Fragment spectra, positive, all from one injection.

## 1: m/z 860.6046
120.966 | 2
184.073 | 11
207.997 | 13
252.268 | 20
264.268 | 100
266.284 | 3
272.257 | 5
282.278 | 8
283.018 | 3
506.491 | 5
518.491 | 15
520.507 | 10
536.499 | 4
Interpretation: Likely formula C46H85NO13 ([M+H]+, ion C46H86NO13+). Retention 1386 s.

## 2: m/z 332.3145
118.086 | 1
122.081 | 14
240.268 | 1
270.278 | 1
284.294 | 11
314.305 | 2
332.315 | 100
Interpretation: Ion formula probably C19H42NO3+. Retention 1391 s.

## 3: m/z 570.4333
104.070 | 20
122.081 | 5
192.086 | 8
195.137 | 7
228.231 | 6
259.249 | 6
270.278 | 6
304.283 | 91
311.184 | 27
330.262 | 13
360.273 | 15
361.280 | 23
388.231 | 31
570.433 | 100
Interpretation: Best formula C32H59NO7 as [M+H]+; not identified further. Retention 1324 s.

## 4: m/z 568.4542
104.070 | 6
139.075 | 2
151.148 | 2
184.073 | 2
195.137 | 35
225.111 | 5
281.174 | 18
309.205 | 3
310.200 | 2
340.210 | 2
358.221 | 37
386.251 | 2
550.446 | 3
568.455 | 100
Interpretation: Ion formula probably C33H62NO6+. Retention 1338 s.

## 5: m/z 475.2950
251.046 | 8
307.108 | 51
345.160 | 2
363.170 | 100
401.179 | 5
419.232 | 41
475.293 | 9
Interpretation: Likely formula C28H43O4P ([M+H]+, ion C28H44O4P+). Class: Organic phosphoric acids and derivatives. Retention 1367 s.
Candidates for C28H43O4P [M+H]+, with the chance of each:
  bis(2,4-ditert-butylphenyl) hydrogen phosphate, CC(C)(C)c1ccc(OP(=O)(O)Oc2ccc(C(C)(C)C)cc2C(C)(C)C)c(C(C)(C)C)c1, p=35%
  something else, p=65%

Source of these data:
Organism or sample type: Homo sapiens
Acquired on: LTQ Orbitrap Velos
Preparation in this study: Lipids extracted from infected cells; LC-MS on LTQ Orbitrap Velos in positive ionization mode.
Time: 60 h post-infection
Method: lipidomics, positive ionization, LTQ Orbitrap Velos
Dose: MOI 5
Material: cells
Strain: 2B4
Treatment: icSARS-CoV delta ORF6 mutant infection
Dataset: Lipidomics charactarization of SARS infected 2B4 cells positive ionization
Keywords: proteomics
Repository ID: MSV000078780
